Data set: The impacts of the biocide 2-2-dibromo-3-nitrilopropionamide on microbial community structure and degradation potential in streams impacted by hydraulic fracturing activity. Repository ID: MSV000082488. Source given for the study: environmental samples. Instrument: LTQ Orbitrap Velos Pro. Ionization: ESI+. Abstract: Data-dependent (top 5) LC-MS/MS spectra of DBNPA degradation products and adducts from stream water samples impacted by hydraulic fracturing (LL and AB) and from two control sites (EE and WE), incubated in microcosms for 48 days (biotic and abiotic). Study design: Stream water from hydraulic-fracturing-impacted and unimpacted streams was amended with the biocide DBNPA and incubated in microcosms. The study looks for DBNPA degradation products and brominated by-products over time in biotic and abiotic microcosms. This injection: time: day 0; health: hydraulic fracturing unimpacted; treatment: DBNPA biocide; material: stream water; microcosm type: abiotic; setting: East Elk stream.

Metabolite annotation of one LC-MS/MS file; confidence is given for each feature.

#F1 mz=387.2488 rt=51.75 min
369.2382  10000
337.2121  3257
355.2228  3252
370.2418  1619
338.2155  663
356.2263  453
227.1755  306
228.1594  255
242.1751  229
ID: Likely formula C19H34N2O6 ([M+H]+, ion C19H35N2O6+). (p = 0.99).
Possible structures for C19H34N2O6 [M+H]+ (probability): COC(=O)CCCCC(=O)NCCCCCCNC(=O)CCCCC(=O)O (in silico) (0.14); other (0.86)
Peak formulas, by exact mass: m/z 337.2121 C18H29N2O4+ loss of CH6O2; m/z 355.2228 C18H31N2O5+ loss of CH4O; m/z 369.2382 C19H33N2O5+ loss of H2O

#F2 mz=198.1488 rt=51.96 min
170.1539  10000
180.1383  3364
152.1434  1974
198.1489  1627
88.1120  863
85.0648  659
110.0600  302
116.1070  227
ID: The ion is C11H20NO2+. (p = 0.99).
Peak formulas, by exact mass: m/z 85.0648 C5H9O+ loss of C6H11NO; m/z 88.1120 C5H14N+ loss of C6H6O2; m/z 152.1434 C10H18N+ loss of CH2O2; m/z 170.1539 C10H20NO+ loss of CO; m/z 180.1383 C11H18NO+ loss of H2O; m/z 198.1489 precursor

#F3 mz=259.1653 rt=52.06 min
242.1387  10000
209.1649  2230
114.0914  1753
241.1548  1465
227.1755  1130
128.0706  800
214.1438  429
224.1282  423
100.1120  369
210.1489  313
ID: Likely formula C12H22N2O4 ([M+H]+, ion C12H23N2O4+). (p = 0.93).
Possible structures for C12H22N2O4 [M+H]+ (probability): NC(=O)CCCCC(=O)NCCCCCC(=O)O (in silico) (0.12); other (0.88)
Peak formulas, by exact mass: m/z 114.0914 C6H12NO+ loss of C6H11NO3; m/z 128.0706 C6H10NO2+ loss of C6H13NO2; m/z 214.1438 C11H20NO3+ loss of CH3NO; m/z 224.1282 C12H18NO3+ loss of H2O + NH3; m/z 241.1548 C12H21N2O3+ loss of H2O; m/z 242.1387 C12H20NO4+ loss of NH3

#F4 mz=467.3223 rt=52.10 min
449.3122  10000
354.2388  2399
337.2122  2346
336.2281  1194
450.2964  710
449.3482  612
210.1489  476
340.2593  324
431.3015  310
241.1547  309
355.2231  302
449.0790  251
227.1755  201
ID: The ion is C24H43N4O5+. (p = 0.99).
Peak formulas, by exact mass: m/z 210.1489 C12H20NO2+; m/z 336.2281 C18H30N3O3+ loss of C6H13NO2; m/z 337.2122 C18H29N2O4+ loss of C6H14N2O; m/z 354.2388 C18H32N3O4+ loss of C6H11NO; m/z 449.3122 C24H41N4O4+ loss of H2O; m/z 450.2964 C24H40N3O5+ loss of NH3

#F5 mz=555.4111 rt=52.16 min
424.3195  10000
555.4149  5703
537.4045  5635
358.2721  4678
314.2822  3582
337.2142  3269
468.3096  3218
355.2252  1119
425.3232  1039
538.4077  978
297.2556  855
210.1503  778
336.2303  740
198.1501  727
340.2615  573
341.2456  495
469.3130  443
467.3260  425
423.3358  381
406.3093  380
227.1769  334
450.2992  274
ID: Likely formula C29H54N4O6 ([M+H]+, ion C29H55N4O6+). (p = 0.98).
Peak formulas, by exact mass: m/z 198.1501 C11H20NO2+; m/z 210.1503 C12H20NO2+; m/z 297.2556 C17H33N2O2+; m/z 337.2142 C18H29N2O4+; m/z 341.2456 C18H33N2O4+; m/z 355.2252 C18H31N2O5+; m/z 467.3260 C24H43N4O5+ loss of C5H12O; m/z 468.3096 C24H42N3O6+ loss of C5H13N; m/z 537.4045 C29H53N4O5+ loss of H2O; m/z 555.4149 precursor

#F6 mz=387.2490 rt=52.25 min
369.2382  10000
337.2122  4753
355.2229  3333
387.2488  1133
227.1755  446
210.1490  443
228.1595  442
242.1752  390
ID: Likely formula C19H34N2O6 ([M+H]+, ion C19H35N2O6+). (p = 0.99).
Possible structures for C19H34N2O6 [M+H]+ (probability): COC(=O)CCCCC(=O)NCCCCCCNC(=O)CCCCC(=O)O (in silico) (0.14); other (0.86)
Peak formulas, by exact mass: m/z 210.1490 C12H20NO2+ loss of C7H15NO4; m/z 227.1755 C12H23N2O2+ loss of C7H12O4; m/z 228.1595 C12H22NO3+ loss of C7H13NO3; m/z 337.2122 C18H29N2O4+ loss of CH6O2; m/z 355.2229 C18H31N2O5+ loss of CH4O; m/z 369.2382 C19H33N2O5+ loss of H2O; m/z 387.2488 precursor

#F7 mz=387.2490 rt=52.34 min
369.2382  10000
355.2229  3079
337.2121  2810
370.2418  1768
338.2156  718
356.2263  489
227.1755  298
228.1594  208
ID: Likely formula C19H34N2O6 ([M+H]+, ion C19H35N2O6+). (p = 0.98).
Possible structures for C19H34N2O6 [M+H]+ (probability): COC(=O)CCCCC(=O)NCCCCCCNC(=O)CCCCC(=O)O (in silico) (0.14); other (0.86)
Peak formulas, by exact mass: m/z 337.2121 C18H29N2O4+ loss of CH6O2; m/z 355.2229 C18H31N2O5+ loss of CH4O; m/z 369.2382 C19H33N2O5+ loss of H2O

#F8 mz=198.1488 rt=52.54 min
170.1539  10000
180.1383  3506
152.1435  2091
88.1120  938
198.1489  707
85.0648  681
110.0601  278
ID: The ion is C11H20NO2+. (p = 0.99).
Peak formulas, by exact mass: m/z 85.0648 C5H9O+ loss of C6H11NO; m/z 88.1120 C5H14N+ loss of C6H6O2; m/z 152.1435 C10H18N+ loss of CH2O2; m/z 170.1539 C10H20NO+ loss of CO; m/z 180.1383 C11H18NO+ loss of H2O; m/z 198.1489 precursor

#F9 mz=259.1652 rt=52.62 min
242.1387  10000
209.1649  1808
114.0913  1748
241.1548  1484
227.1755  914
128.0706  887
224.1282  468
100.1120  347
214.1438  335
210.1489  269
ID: Likely formula C12H22N2O4 ([M+H]+, ion C12H23N2O4+). (p = 0.93).
Possible structures for C12H22N2O4 [M+H]+ (probability): NC(=O)CCCCC(=O)NCCCCCC(=O)O (in silico) (0.12); other (0.88)
Peak formulas, by exact mass: m/z 114.0913 C6H12NO+ loss of C6H11NO3; m/z 128.0706 C6H10NO2+ loss of C6H13NO2; m/z 224.1282 C12H18NO3+ loss of H2O + NH3; m/z 241.1548 C12H21N2O3+ loss of H2O; m/z 242.1387 C12H20NO4+ loss of NH3

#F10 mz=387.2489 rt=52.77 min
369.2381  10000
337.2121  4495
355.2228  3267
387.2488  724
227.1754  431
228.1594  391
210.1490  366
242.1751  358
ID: Likely formula C19H34N2O6 ([M+H]+, ion C19H35N2O6+). (p = 0.99).
Possible structures for C19H34N2O6 [M+H]+ (probability): COC(=O)CCCCC(=O)NCCCCCCNC(=O)CCCCC(=O)O (in silico) (0.14); other (0.86)
Peak formulas, by exact mass: m/z 227.1754 C12H23N2O2+ loss of C7H12O4; m/z 337.2121 C18H29N2O4+ loss of CH6O2; m/z 355.2228 C18H31N2O5+ loss of CH4O; m/z 369.2381 C19H33N2O5+ loss of H2O; m/z 387.2488 precursor

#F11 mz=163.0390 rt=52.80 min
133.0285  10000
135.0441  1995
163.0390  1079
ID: The ion is C9H7O3+. (p = 0.97).
Peak formulas, by exact mass: m/z 133.0285 C8H5O2+ loss of CH2O; m/z 135.0441 C8H7O2+ loss of CO; m/z 163.0390 precursor

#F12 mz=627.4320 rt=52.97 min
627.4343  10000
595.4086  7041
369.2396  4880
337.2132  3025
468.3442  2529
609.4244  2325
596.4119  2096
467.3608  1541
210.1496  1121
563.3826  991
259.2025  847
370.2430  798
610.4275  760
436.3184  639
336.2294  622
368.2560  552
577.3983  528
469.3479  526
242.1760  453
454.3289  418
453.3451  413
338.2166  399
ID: Likely formula C32H58N4O8 ([M+H]+, ion C32H59N4O8+). Class: Fatty Acyls. (p = 0.99).
Possible structures for C32H58N4O8 [M+H]+ (probability): COC(=O)CCCCC(=O)NCCCCCCNC(=O)CCCCC(=O)NCCCCCCNC(=O)CCCCC(=O)OC (in silico) (0.15); other (0.85)
Peak formulas, by exact mass: m/z 210.1496 C12H20NO2+; m/z 242.1760 C13H24NO3+; m/z 259.2025 C13H27N2O3+; m/z 336.2294 C18H30N3O3+; m/z 337.2132 C18H29N2O4+; m/z 369.2396 C19H33N2O5+; m/z 563.3826 C30H51N4O6+ loss of C2H8O2; m/z 577.3983 C31H53N4O6+ loss of CH6O2; m/z 595.4086 C31H55N4O7+ loss of CH4O; m/z 609.4244 C32H57N4O7+ loss of H2O; m/z 627.4343 precursor

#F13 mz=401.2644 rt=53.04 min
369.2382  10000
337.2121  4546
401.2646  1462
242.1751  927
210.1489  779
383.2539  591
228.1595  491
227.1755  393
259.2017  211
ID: Likely formula C20H36N2O6 ([M+H]+, ion C20H37N2O6+). Class: Fatty Acyls. (p = 0.99).
Possible structures for C20H36N2O6 [M+H]+ (probability): COC(=O)CCCCC(=O)NCCCCCCNC(=O)CCCCC(=O)OC (0.44); other (0.56)
Peak formulas, by exact mass: m/z 210.1489 C12H20NO2+ loss of C8H17NO4; m/z 228.1595 C12H22NO3+ loss of C8H15NO3; m/z 242.1751 C13H24NO3+ loss of C7H13NO3; m/z 337.2121 C18H29N2O4+ loss of C2H8O2; m/z 369.2382 C19H33N2O5+ loss of CH4O; m/z 383.2539 C20H35N2O5+ loss of H2O; m/z 401.2646 precursor

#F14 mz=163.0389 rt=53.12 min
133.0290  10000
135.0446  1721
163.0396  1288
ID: Likely formula C9H6O3 ([M+H]+, ion C9H7O3+). (p = 0.78).
Possible structures (probability): 7H-chromene-5,6-dione, O=C1CC=C2OC=CC=C2C1=O as [M+H]+ (0.22); 2-ethynyl-5-methoxycyclohexa-2,5-diene-1,4-dione, C#CC1=CC(=O)C(OC)=CC1=O as [M+H]+ (0.09); 3-hydroxy-4-methoxy-3H-2-benzofuran-1-one, COc1cccc2c1C(O)OC2=O as [M+H-H2O]+ (0.09); other (0.60)
Peak formulas, by exact mass: m/z 133.0290 C8H5O2+ loss of CH2O; m/z 135.0446 C8H7O2+ loss of CO; m/z 163.0396 precursor

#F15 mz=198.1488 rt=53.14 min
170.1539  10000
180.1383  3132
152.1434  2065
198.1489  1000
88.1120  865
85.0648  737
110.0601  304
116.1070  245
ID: The ion is C11H20NO2+. (p = 0.99).
Peak formulas, by exact mass: m/z 85.0648 C5H9O+ loss of C6H11NO; m/z 88.1120 C5H14N+ loss of C6H6O2; m/z 152.1434 C10H18N+ loss of CH2O2; m/z 170.1539 C10H20NO+ loss of CO; m/z 180.1383 C11H18NO+ loss of H2O; m/z 198.1489 precursor

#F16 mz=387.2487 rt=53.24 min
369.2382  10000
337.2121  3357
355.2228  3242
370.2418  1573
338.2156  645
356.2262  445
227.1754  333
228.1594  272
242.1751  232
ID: Likely formula C19H34N2O6 ([M+H]+, ion C19H35N2O6+). (p = 0.99).
Possible structures for C19H34N2O6 [M+H]+ (probability): COC(=O)CCCCC(=O)NCCCCCCNC(=O)CCCCC(=O)O (in silico) (0.14); other (0.86)
Peak formulas, by exact mass: m/z 337.2121 C18H29N2O4+ loss of CH6O2; m/z 355.2228 C18H31N2O5+ loss of CH4O; m/z 369.2382 C19H33N2O5+ loss of H2O

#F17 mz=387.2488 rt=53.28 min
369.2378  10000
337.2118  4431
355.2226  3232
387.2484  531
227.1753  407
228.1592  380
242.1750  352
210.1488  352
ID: Likely formula C19H34N2O6 ([M+H]+, ion C19H35N2O6+). (p = 0.99).
Possible structures for C19H34N2O6 [M+H]+ (probability): COC(=O)CCCCC(=O)NCCCCCCNC(=O)CCCCC(=O)O (in silico) (0.14); other (0.86)
Peak formulas, by exact mass: m/z 227.1753 C12H23N2O2+ loss of C7H12O4; m/z 337.2118 C18H29N2O4+ loss of CH6O2; m/z 355.2226 C18H31N2O5+ loss of CH4O; m/z 369.2378 C19H33N2O5+ loss of H2O; m/z 387.2484 precursor

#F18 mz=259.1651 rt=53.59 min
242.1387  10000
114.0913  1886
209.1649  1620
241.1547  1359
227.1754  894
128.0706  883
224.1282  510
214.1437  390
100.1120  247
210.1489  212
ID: Likely formula C12H22N2O4 ([M+H]+, ion C12H23N2O4+). (p = 0.93).
Possible structures for C12H22N2O4 [M+H]+ (probability): NC(=O)CCCCC(=O)NCCCCCC(=O)O (in silico) (0.12); other (0.88)
Peak formulas, by exact mass: m/z 114.0913 C6H12NO+ loss of C6H11NO3; m/z 128.0706 C6H10NO2+ loss of C6H13NO2; m/z 224.1282 C12H18NO3+ loss of H2O + NH3; m/z 241.1547 C12H21N2O3+ loss of H2O; m/z 242.1387 C12H20NO4+ loss of NH3

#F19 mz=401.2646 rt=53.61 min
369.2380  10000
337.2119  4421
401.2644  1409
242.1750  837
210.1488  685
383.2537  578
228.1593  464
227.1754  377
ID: Likely formula C20H36N2O6 ([M+H]+, ion C20H37N2O6+). Class: Fatty Acyls. (p = 0.99).
Possible structures for C20H36N2O6 [M+H]+ (probability): COC(=O)CCCCC(=O)NCCCCCCNC(=O)CCCCC(=O)OC (0.44); other (0.56)
Peak formulas, by exact mass: m/z 210.1488 C12H20NO2+ loss of C8H17NO4; m/z 228.1593 C12H22NO3+ loss of C8H15NO3; m/z 242.1750 C13H24NO3+ loss of C7H13NO3; m/z 337.2119 C18H29N2O4+ loss of C2H8O2; m/z 369.2380 C19H33N2O5+ loss of CH4O; m/z 383.2537 C20H35N2O5+ loss of H2O; m/z 401.2644 precursor

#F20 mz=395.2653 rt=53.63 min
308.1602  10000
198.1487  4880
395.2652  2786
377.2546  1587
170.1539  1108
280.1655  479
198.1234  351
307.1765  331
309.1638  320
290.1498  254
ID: The ion is C20H35N4O4+. (p = 0.92).
Peak formulas, by exact mass: m/z 170.1539 C10H20NO+; m/z 198.1487 C11H20NO2+ loss of C9H15N3O2; m/z 280.1655 C14H22N3O3+ loss of C6H13NO; m/z 308.1602 C15H22N3O4+ loss of C5H13N; m/z 377.2546 C20H33N4O3+ loss of H2O; m/z 395.2652 precursor

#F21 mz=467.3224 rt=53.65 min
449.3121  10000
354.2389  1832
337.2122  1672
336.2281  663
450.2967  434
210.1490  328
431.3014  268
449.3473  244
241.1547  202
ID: The ion is C24H43N4O5+. (p = 0.99).
Peak formulas, by exact mass: m/z 336.2281 C18H30N3O3+ loss of C6H13NO2; m/z 337.2122 C18H29N2O4+ loss of C6H14N2O; m/z 354.2389 C18H32N3O4+ loss of C6H11NO; m/z 449.3121 C24H41N4O4+ loss of H2O; m/z 450.2967 C24H40N3O5+ loss of NH3

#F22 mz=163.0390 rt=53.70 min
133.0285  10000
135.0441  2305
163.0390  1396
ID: The ion is C9H7O3+. (p = 0.97).
Peak formulas, by exact mass: m/z 133.0285 C8H5O2+ loss of CH2O; m/z 135.0441 C8H7O2+ loss of CO; m/z 163.0390 precursor

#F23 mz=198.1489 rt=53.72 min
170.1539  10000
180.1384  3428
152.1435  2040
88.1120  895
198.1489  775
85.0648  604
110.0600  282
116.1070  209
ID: The ion is C11H20NO2+. (p = 0.99).
Peak formulas, by exact mass: m/z 85.0648 C5H9O+ loss of C6H11NO; m/z 88.1120 C5H14N+ loss of C6H6O2; m/z 152.1435 C10H18N+ loss of CH2O2; m/z 170.1539 C10H20NO+ loss of CO; m/z 180.1384 C11H18NO+ loss of H2O; m/z 198.1489 precursor

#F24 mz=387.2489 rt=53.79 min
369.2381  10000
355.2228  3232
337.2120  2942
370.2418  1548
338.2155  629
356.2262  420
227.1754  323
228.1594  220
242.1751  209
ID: Likely formula C19H34N2O6 ([M+H]+, ion C19H35N2O6+). (p = 0.99).
Possible structures for C19H34N2O6 [M+H]+ (probability): COC(=O)CCCCC(=O)NCCCCCCNC(=O)CCCCC(=O)O (in silico) (0.14); other (0.86)
Peak formulas, by exact mass: m/z 337.2120 C18H29N2O4+ loss of CH6O2; m/z 355.2228 C18H31N2O5+ loss of CH4O; m/z 369.2381 C19H33N2O5+ loss of H2O

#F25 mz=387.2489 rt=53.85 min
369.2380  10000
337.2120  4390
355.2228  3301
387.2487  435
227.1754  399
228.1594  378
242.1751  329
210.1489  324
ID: Likely formula C19H34N2O6 ([M+H]+, ion C19H35N2O6+). (p = 0.99).
Possible structures for C19H34N2O6 [M+H]+ (probability): COC(=O)CCCCC(=O)NCCCCCCNC(=O)CCCCC(=O)O (in silico) (0.14); other (0.86)
Peak formulas, by exact mass: m/z 337.2120 C18H29N2O4+ loss of CH6O2; m/z 355.2228 C18H31N2O5+ loss of CH4O; m/z 369.2380 C19H33N2O5+ loss of H2O; m/z 387.2487 precursor
